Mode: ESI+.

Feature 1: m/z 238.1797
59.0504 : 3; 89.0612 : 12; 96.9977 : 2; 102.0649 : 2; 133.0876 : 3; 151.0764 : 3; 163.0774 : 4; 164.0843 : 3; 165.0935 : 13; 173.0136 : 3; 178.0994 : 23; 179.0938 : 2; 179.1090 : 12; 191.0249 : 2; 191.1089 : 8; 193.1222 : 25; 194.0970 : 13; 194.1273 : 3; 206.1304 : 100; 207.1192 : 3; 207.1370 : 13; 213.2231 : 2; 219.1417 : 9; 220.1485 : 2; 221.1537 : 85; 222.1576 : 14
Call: Composition C14H24NO2+; not identified further. Likely class: Benzene and substituted derivatives. Confidence 0.95. Observed at 6.7 min.
Peak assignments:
179.1090 C11H15O2+
193.1222 C12H17O2+
207.1370 C13H19O2+
221.1537 C14H21O2+

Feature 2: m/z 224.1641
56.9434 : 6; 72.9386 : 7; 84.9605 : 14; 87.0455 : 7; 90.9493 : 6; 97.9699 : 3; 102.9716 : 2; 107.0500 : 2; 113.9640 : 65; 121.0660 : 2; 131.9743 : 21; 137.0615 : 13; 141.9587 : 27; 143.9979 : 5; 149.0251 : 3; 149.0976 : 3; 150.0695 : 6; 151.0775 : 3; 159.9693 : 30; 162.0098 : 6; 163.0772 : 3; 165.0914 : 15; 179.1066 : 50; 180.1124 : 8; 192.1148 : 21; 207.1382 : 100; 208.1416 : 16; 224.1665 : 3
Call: Composition C13H22NO2+; not identified further. Likely class: Benzene and substituted derivatives. Confidence 0.95. Observed at 5.2 min.
Peak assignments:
87.0455 C4H7O2+
137.0615 C8H9O2+
165.0914 C10H13O2+
179.1066 C11H15O2+
207.1382 C13H19O2+
224.1665 C13H22NO2+ (precursor)

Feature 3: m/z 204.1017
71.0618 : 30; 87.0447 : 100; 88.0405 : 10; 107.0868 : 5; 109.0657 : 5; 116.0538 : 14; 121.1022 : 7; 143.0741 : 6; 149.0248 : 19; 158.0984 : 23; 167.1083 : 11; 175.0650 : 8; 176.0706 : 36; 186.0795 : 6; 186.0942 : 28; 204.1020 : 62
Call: Composition C12H14NO2+; not identified further. Confidence 0.96. Observed at 7.1 min.
Peak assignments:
87.0447 C4H7O2+
88.0405 C3H6NO2+
107.0868 C8H11+
109.0657 C7H9O+
121.1022 C9H13+
158.0984 C11H12N+
176.0706 C10H10NO2+
204.1020 C12H14NO2+ (precursor)
Structure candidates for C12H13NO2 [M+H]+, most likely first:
Indole-3-butyric acid, O=C(O)CCCc1c[nH]c2ccccc12, p=0.12
none of these, p=0.88

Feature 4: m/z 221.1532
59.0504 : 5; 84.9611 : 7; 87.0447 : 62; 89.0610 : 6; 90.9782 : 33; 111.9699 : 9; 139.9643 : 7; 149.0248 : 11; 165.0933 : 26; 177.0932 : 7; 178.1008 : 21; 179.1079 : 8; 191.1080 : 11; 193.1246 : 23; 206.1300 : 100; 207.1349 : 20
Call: Composition C14H21O2+; not identified further. Confidence 0.93. Observed at 6.8 min.
Peak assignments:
59.0504 C3H7O+
87.0447 C4H7O2+
177.0932 C11H13O2+
179.1079 C11H15O2+
191.1080 C12H15O2+
193.1246 C12H17O2+

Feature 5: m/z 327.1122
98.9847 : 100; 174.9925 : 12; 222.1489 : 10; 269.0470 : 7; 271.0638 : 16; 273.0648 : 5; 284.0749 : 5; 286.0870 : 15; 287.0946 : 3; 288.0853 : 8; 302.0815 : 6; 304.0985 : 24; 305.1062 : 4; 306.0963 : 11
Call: No confident match or formula. Observed at 5.2 min.

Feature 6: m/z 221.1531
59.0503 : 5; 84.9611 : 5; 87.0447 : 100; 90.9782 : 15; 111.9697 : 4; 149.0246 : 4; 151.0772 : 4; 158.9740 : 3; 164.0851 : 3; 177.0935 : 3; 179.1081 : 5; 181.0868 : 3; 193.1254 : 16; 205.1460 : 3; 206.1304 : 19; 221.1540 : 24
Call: Composition C14H21O2+; not identified further. Confidence 0.93. Observed at 8.8 min.
Peak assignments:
59.0503 C3H7O+
87.0447 C4H7O2+
151.0772 C9H11O2+
179.1081 C11H15O2+
221.1540 C14H21O2+ (precursor)

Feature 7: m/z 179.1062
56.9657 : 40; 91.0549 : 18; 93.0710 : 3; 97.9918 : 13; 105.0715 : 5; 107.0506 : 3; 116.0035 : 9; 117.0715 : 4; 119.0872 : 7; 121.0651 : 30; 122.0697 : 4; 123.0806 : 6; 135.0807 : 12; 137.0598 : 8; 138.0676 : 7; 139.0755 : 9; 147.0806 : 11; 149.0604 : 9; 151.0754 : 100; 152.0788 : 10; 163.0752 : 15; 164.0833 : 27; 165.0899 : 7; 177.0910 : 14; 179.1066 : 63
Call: Likely formula C11H14O2 ([M+H]+, ion C11H15O2+). Confidence 0.93. Observed at 7.3 min.
Peak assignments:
91.0549 C7H7+
105.0715 C8H9+
117.0715 C9H9+
119.0872 C9H11+
121.0651 C8H9O+
123.0806 C8H11O+
135.0807 C9H11O+
137.0598 C8H9O2+
139.0755 C8H11O2+
147.0806 C10H11O+
149.0604 C9H9O2+
151.0754 C9H11O2+
163.0752 C10H11O2+
179.1066 C11H15O2+ (precursor)

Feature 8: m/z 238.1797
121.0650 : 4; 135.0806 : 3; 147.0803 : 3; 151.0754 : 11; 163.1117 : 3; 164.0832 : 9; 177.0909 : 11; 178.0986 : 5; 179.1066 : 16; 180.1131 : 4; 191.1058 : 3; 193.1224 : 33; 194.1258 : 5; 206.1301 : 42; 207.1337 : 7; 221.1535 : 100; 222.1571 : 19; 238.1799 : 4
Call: Composition C14H24NO2+; not identified further. Likely class: Benzene and substituted derivatives. Confidence 0.95. Observed at 7.3 min.
Peak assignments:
121.0650 C8H9O+
151.0754 C9H11O2+
179.1066 C11H15O2+
193.1224 C12H17O2+
221.1535 C14H21O2+
238.1799 C14H24NO2+ (precursor)

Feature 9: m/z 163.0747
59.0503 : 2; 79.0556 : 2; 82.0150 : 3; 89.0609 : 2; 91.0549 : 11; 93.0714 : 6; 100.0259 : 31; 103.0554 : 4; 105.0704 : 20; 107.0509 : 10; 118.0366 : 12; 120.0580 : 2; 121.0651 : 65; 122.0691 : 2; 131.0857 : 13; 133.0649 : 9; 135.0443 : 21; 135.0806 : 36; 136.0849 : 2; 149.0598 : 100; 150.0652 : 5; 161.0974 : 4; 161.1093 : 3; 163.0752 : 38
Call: Composition C10H11O2+; not identified further. Confidence 0.99. Observed at 7.3 min.
Peak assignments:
91.0549 C7H7+
93.0714 C7H9+
103.0554 C8H7+
105.0704 C8H9+
107.0509 C7H7O+
121.0651 C8H9O+
133.0649 C9H9O+
135.0443 C8H7O2+
135.0806 C9H11O+
149.0598 C9H9O2+
163.0752 C10H11O2+ (precursor)

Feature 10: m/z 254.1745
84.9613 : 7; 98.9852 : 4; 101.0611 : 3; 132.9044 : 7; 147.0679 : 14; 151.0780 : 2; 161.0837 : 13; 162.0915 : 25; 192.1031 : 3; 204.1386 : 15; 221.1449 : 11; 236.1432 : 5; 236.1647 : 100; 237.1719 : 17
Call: Composition C14H24NO3+; not identified further. Another ion of the same compound would help confirm this. Confidence 0.94. Observed at 6.4 min.
Peak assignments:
204.1386 C13H18NO+
236.1647 C14H22NO2+

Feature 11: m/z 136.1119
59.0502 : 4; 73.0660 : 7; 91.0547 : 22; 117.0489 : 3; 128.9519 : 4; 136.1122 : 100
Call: Composition C9H14N+; not identified further. Confidence 1.00. Observed at 4.4 min.
Peak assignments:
91.0547 C7H7+
136.1122 C9H14N+ (precursor)

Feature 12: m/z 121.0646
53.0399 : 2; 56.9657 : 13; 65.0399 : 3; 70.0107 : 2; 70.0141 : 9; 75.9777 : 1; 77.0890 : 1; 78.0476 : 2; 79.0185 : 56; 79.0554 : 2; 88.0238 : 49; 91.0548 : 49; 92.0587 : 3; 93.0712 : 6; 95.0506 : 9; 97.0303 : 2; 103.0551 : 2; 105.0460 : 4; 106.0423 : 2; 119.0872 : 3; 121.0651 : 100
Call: Composition C8H9O+; not identified further. Confidence 1.00. Observed at 7.3 min.
Peak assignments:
65.0399 C5H5+
79.0185 C5H3O+
91.0548 C7H7+
93.0712 C7H9+
95.0506 C6H7O+
121.0651 C8H9O+ (precursor)

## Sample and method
Study organism: Law enforcement seizures, Powder
Preparation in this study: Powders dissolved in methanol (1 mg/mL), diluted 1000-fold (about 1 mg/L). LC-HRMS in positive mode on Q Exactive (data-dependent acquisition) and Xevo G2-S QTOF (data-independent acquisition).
Extract: methanol
Material: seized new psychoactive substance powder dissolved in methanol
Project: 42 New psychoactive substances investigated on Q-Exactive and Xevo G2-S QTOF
